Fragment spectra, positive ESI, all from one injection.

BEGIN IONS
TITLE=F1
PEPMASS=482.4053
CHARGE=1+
89.0598 100
133.0860 64
57.0704 60 C4H9+
71.0859 60 C5H11+
85.1014 38 C6H13+
177.1124 26
465.3784 20 C25H53O7+
283.1744 18 C12H27O7+
111.1167 7 C8H15+
195.1225 6 C8H19O5+
69.0701 5 C5H9+
239.1489 4 C10H23O6+
187.1779 4
304.9319 4
373.0186 4
99.1174 4
70.0500 3
51.8938 3
END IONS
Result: C25H56NO7+; most likely C25H52O7 as [M+NH4]+. No structure assigned. Likely class: Organooxygen compounds. Eluted at 422 s.
Structure candidates for C25H52O7 [M+NH4]+, most likely first: CCCCCCCCCCCCCOCCOCCOCCOCCOCCOCCO: 0.30; CC(C)CCCCCCCCCCOCCOCCOCCOCCOCCOCCO: 0.11; other: 0.59

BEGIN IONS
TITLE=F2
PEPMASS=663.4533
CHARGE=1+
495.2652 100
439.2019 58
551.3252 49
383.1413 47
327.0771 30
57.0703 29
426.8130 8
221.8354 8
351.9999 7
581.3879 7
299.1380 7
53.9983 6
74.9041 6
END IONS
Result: Not annotated. Eluted at 636 s.

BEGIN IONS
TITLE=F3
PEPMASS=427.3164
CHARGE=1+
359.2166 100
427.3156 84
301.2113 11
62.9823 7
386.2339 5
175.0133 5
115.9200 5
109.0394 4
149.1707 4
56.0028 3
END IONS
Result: Unassigned. Eluted at 495 s.

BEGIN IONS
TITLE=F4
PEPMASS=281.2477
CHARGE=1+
253.2525 100 C17H33O+
95.0855 42 C7H11+
71.0494 37 C4H7O+
109.1010 25 C8H13+
81.0701 24 C6H9+
67.0546 22 C5H7+
83.0856 18 C6H11+
69.0702 18 C5H9+
71.0859 17 C5H11+
57.0704 17 C4H9+
97.1012 15 C7H13+
55.0547 10 C4H7+
123.1171 10 C9H15+
85.1014 7 C6H13+
137.0961 6 C9H13O+
147.1167 5 C11H15+
111.1167 5 C8H15+
56.9446 5
END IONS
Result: Ion formula C18H33O2+; adduct and structure open. Eluted at 461 s.
Structure candidates for C18H34O3 [M+H-H2O]+, most likely first: 5-Ketostearic acid, CCCCCCCCCCCCCC(=O)CCCC(=O)O: 0.49; 6-[(1S)-1-hydroxytridecyl]oxan-2-one, CCCCCCCCCCCCC(O)C1CCCC(=O)O1: 0.03; other: 0.48

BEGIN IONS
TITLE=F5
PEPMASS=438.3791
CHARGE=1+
89.0599 100
57.0704 74 C4H9+
133.0860 70
71.0859 65 C5H11+
85.1013 48 C6H13+
421.3525 34 C23H49O6+
239.1492 34 C10H23O6+
177.1115 11
99.1169 11 C7H15+
151.0964 8 C6H15O4+
69.0702 8 C5H9+
211.0278 7
198.0512 6
113.1324 5 C8H17+
85.0087 5
END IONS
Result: C23H52NO6+; most likely C23H48O6 as [M+NH4]+. No structure assigned. Likely class: Organooxygen compounds. Eluted at 423 s.
Structure candidates for C23H48O6 [M+NH4]+, most likely first: 2-[2-[2-[2-(2-tridecoxyethoxy)ethoxy]ethoxy]ethoxy]ethanol, CCCCCCCCCCCCCOCCOCCOCCOCCOCCO: 0.30; other: 0.70

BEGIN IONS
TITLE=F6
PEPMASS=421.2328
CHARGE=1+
421.2327 100 precursor
146.9818 49 C2H5NaO4P+
321.1439 35 C12H27NaO6P+
221.0549 16 C6H15NaO5P+
203.0440 8 C6H13NaO4P+
141.0885 3 C6H14NaO2+
164.9916 1
151.1443 1
51.9938 1
END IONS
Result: C18H39NaO7P+; most likely C18H39O7P as [M+Na]+. No structure assigned. Likely class: Organic phosphoric acids and derivatives. Eluted at 392 s.
Structure candidates for C18H39O7P [M+Na]+, most likely first: Tri(butoxyethyl)phosphate, CCCCOCCOP(=O)(OCCOCCCC)OCCOCCCC: 0.17; other: 0.83

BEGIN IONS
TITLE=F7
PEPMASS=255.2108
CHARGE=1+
173.1324 100 C13H17+
185.1319 39 C14H17+
255.2107 25 precursor
131.0858 21 C10H11+
159.1167 20 C12H15+
199.0959 16
133.1010 13 C10H13+
199.1476 13 C15H19+
109.1011 13 C8H13+
143.0852 13 C11H11+
83.0857 12 C6H11+
157.1011 11 C12H13+
195.1394 8
57.0702 6 C4H9+
END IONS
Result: Ion formula C19H27+; adduct and structure open. Eluted at 420 s.
Structure candidates, most likely first: 18-Norabieta-8,11,13-trien-4-ol, CC(C)c1ccc2c(c1)CCC1C(C)(O)CCCC21C as [M+H-H2O]+: 0.38; C=C1CCCC2(C)c3ccc(C(C)C)cc3CCC12 as [M+H]+: 0.17; CC1=CCC2(C)c3ccc(C(C)C)cc3CCC2C1 as [M+H]+: 0.04; other: 0.41

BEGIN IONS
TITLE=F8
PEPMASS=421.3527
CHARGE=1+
89.0598 100
57.0704 52 C4H9+
71.0859 52 C5H11+
133.0858 42
85.1014 40 C6H13+
239.1489 11 C10H23O6+
177.1116 10
328.9197 5
113.1322 5 C8H17+
205.0552 4
END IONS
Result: Ion formula C23H49O6+; adduct and structure open. Likely class: Organooxygen compounds. Eluted at 426 s.

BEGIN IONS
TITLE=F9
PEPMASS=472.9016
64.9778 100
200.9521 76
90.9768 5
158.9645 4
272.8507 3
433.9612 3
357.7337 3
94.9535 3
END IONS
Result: Unknown. Eluted at 707 s.

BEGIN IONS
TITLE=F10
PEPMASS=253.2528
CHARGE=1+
71.0859 100 C5H11+
57.0704 89 C4H9+
81.0701 73 C6H9+
141.1275 54 C9H17O+
123.1167 41 C9H15+
95.0857 37 C7H11+
67.0546 30 C5H7+
109.1012 27 C8H13+
253.2530 26 precursor
69.0702 24 C5H9+
83.0856 20 C6H11+
97.1013 18 C7H13+
55.0548 12 C4H7+
235.2429 8 C17H31+
73.0650 8 C4H9O+
137.1329 7 C10H17+
169.1595 6 C11H21O+
111.1173 6 C8H15+
127.1118 4 C8H15O+
85.0649 4 C5H9O+
147.8334 4
221.7525 4
109.9070 3
END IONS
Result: Ion formula C17H33O+; adduct and structure open. Likely class: Fatty Acyls. Eluted at 431 s.

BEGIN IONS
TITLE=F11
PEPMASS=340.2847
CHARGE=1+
340.2850 100 precursor
60.0449 35 C2H6NO+
298.2742 23 C18H36NO2+
83.0857 15 C6H11+
280.2639 15 C18H34NO+
69.0702 13 C5H9+
142.1591 12 C9H20N+
97.1013 12 C7H13+
95.0857 11 C7H11+
81.0701 9 C6H9+
263.2370 9 C18H31O+
109.1012 8 C8H13+
133.1010 7 C10H13+
111.1172 6 C8H15+
154.1231 6 C9H16NO+
55.0548 6 C4H7+
67.0547 5 C5H7+
147.1169 5 C11H15+
172.1331 5 C9H18NO2+
137.0962 4 C9H13O+
123.1169 4 C9H15+
322.2737 4 C20H36NO2+
245.2264 4 C18H29+
121.1012 4 C9H13+
161.1325 4 C12H17+
57.0703 3 C4H9+
119.0856 3 C9H11+
149.1324 3 C11H17+
END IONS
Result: C20H38NO3+; most likely C20H37NO3 as [M+H]+. No structure assigned. Likely class: Fatty Acyls. Eluted at 435 s.

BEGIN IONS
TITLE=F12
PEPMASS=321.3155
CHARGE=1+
321.3152 100 precursor
69.0703 78 C5H9+
95.0856 72 C7H11+
83.0857 66 C6H11+
97.1013 65 C7H13+
81.0701 63 C6H9+
303.3047 56 C22H39+
109.1013 48 C8H13+
57.0704 39 C4H9+
67.0546 35 C5H7+
121.1013 35 C9H13+
111.1168 32 C8H15+
135.1169 32 C10H15+
55.0548 31 C4H7+
123.1168 29 C9H15+
149.1326 24 C11H17+
71.0858 21 C5H11+
107.0856 20 C8H11+
93.0700 18 C7H9+
137.1324 13 C10H17+
163.1481 12 C12H19+
85.1015 12 C6H13+
177.1640 11 C13H21+
79.0546 10 C6H7+
191.1793 9 C14H23+
99.0807 7 C6H11O+
125.1323 7 C9H17+
151.1480 7 C11H19+
END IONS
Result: Ion formula C22H41O+; adduct and structure open. Likely class: Fatty Acyls. Eluted at 497 s.

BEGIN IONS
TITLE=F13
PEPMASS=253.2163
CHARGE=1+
225.2213 100 C15H29O+
95.0855 40 C7H11+
71.0495 36 C4H7O+
57.0704 26 C4H9+
81.0700 26 C6H9+
109.1010 18 C8H13+
83.0857 16 C6H11+
69.0702 15 C5H9+
67.0546 13 C5H7+
71.0858 12 C5H11+
97.1012 10 C7H13+
55.0547 10 C4H7+
85.1012 9 C6H13+
123.1167 9 C9H15+
85.0648 4
135.1166 3
119.0858 3
107.0856 3
111.1176 3
133.1015 3
253.2166 2 precursor
165.9509 2
93.0696 2
121.1009 2
125.1326 2
END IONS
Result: Ion formula C16H29O2+; adduct and structure open. Likely class: Fatty Acyls. Eluted at 416 s.

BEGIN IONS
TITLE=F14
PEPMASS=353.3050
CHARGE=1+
353.3052 100 precursor
335.2953 59 C22H39O2+
97.0649 48 C6H9O+
81.0702 38 C6H9+
95.0854 37 C7H11+
71.0495 29 C4H7O+
83.0857 25 C6H11+
109.1012 24 C8H13+
69.0703 21 C5H9+
97.1012 21 C7H13+
67.0546 19 C5H7+
71.0859 15 C5H11+
121.1011 13 C9H13+
135.1167 12 C10H15+
123.1166 12 C9H15+
317.2839 11 C22H37O+
55.0548 9 C4H7+
93.0701 9 C7H9+
79.0546 9 C6H7+
57.0704 8 C4H9+
80.9484 7
149.1327 7 C11H17+
137.1326 6 C10H17+
111.0809 6 C7H11O+
95.0806 6
61.0491 4
END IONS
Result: Ion formula C22H41O3+; adduct and structure open. Eluted at 421 s.

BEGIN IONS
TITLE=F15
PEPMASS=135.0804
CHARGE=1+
107.0492 100 C7H7O+
95.0492 51 C6H7O+
135.0804 50 precursor
53.0392 7 C4H5+
105.0448 6
107.0856 4 C8H11+
79.0545 2
77.0389 2
91.0542 2
115.0541 1
END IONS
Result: Ion formula C9H11O+; adduct and structure open. Likely class: Phenol ethers. Eluted at 447 s.

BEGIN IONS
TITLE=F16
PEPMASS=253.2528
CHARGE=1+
253.2526 100 precursor
71.0495 36 C4H7O+
95.0855 33 C7H11+
81.0701 26 C6H9+
57.0704 21 C4H9+
71.0858 18 C5H11+
109.1013 16 C8H13+
83.0859 13 C6H11+
67.0547 13 C5H7+
85.1011 7 C6H13+
123.1170 7 C9H15+
69.0702 7 C5H9+
97.1013 6 C7H13+
END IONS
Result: Ion formula C17H33O+; adduct and structure open. Eluted at 461 s.

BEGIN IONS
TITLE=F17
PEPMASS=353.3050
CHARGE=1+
335.2943 100 C22H39O2+
95.0856 66 C7H11+
81.0701 58 C6H9+
317.2836 48 C22H37O+
109.1012 41 C8H13+
121.1012 30 C9H13+
67.0546 29 C5H7+
299.2729 20 C22H35+
135.1167 19 C10H15+
69.0702 19 C5H9+
107.0856 18 C8H11+
97.1013 17 C7H13+
83.0856 17 C6H11+
123.1169 16 C9H15+
93.0698 13 C7H9+
353.3059 10 precursor
137.1325 8 C10H17+
55.0548 8 C4H7+
149.1322 8 C11H17+
79.0544 8 C6H7+
133.1012 7 C10H13+
119.0855 7 C9H11+
163.1481 7 C12H19+
57.0704 7 C4H9+
335.2542 5
71.0494 5 C4H7O+
145.1009 5 C11H13+
147.1169 5 C11H15+
END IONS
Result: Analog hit: FA 18:2;O | [M+H]+ | delta +56.0626 | +C4H8. Ion C22H41O3+, neutral C22H40O3. Probably C4H8 more (longer chain); the site is not known. The link is tentative. Eluted at 398 s.

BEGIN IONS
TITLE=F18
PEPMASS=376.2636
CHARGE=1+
86.0602 100 C4H8NO+
145.1012 86 C11H13+
159.1169 30 C12H15+
119.0855 30 C9H11+
376.2638 14 precursor
117.0700 7 C9H9+
230.1541 7 C15H20NO+
185.1326 7 C14H17+
131.0853 3
157.1013 3
249.1636 2
270.1852 2
138.0916 1
98.0601 1
129.0699 1
204.1747 1
91.0542 1
END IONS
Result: Tentative composition C26H34NO+. Eluted at 442 s.

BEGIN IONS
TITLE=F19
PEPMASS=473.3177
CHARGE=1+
361.1927 100 C21H30O3P+
305.1301 51 C17H22O3P+
249.0674 28 C13H14O3P+
417.2549 26 C25H38O3P+
57.0704 9 C4H9+
64.9778 8
200.9522 6
473.3185 5 precursor
249.0426 2
305.0939 2
298.2470 1
277.2441 1
417.9710 1
247.9575 1
END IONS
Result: C29H46O3P+; most likely C29H45O3P as [M+H]+. No structure assigned. Likely class: Benzene and substituted derivatives. Eluted at 545 s.
Structure candidates for C29H45O3P [M+H]+, most likely first: CC(C)(C)c1ccc(OP(C)(=O)Oc2ccc(C(C)(C)C)cc2C(C)(C)C)c(C(C)(C)C)c1: 0.25; bis(2,4-ditert-butylphenyl) methyl phosphite, COP(Oc1ccc(C(C)(C)C)cc1C(C)(C)C)Oc1ccc(C(C)(C)C)cc1C(C)(C)C: 0.14; Cc1cc(C(C)(C)C)c(OP(O)Oc2ccc(C(C)(C)C)cc2C(C)(C)C)c(C(C)(C)C)c1: 0.11; other: 0.50

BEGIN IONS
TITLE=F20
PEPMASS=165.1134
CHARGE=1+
148.0869 100 C8H10N3+
165.1135 93 precursor
107.0604 90 C6H7N2+
124.0869 65 C6H10N3+
83.0605 64 C4H7N2+
59.0608 12 C2H7N2+
66.0342 7 C4H4N+
END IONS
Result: Ion formula C8H13N4+; adduct and structure open. Eluted at 709 s.

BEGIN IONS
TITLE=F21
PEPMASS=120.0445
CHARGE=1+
120.0445 100 precursor
92.0495 99 C6H6N+
65.0390 16 C5H5+
110.0601 3
END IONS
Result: Best structure, with high confidence: 2-Aminobenzoic acid, Nc1ccccc1C(=O)O (C7H7NO2, [M+H-H2O]+). Eluted at 466 s.
Structure candidates for C7H7NO2 [M+H-H2O]+, most likely first: 2-Aminobenzoic acid, Nc1ccccc1C(=O)O: 0.94; other: 0.06

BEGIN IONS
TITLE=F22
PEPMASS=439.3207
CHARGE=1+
353.2480 100 C24H33O2+
57.0704 81 C4H9+
439.3211 44 precursor
297.1861 22 C20H25O2+
109.1011 11 C8H13+
167.1431 7 C11H19O+
195.1378 6 C12H19O2+
213.1272 6 C15H17O+
95.0856 5 C7H11+
126.9192 5
257.1891 5 C18H25O+
85.0826 4
123.9218 4
100.9856 4
134.0067 4
136.0862 4
END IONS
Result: Ion formula C29H43O3+; adduct and structure open. Eluted at 490 s.

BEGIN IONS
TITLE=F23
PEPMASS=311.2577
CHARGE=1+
311.2582 100 precursor
95.0855 66 C7H11+
81.0700 66 C6H9+
67.0546 46 C5H7+
109.1014 39 C8H13+
85.0649 30 C5H9O+
69.0704 27 C5H9+
279.2318 24 C18H31O2+
55.0547 23 C4H7+
123.1166 22 C9H15+
93.0697 21 C7H9+
57.0703 20 C4H9+
83.0856 20 C6H11+
135.1170 20 C10H15+
169.1583 17 C11H21O+
121.1015 15 C9H13+
107.0856 14 C8H11+
71.0496 12 C4H7O+
97.1013 10 C7H13+
149.1328 10 C11H17+
163.1482 10 C12H19+
91.0546 9 C7H7+
181.1582 9 C12H21O+
149.0958 8 C10H13O+
105.0694 8 C8H9+
99.0804 8 C6H11O+
111.1171 7 C8H15+
100.0391 7
END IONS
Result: Ion formula C19H35O3+; adduct and structure open. Eluted at 418 s.

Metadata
Source given for the study: environmental samples
MS platform: Q Exactive
Method: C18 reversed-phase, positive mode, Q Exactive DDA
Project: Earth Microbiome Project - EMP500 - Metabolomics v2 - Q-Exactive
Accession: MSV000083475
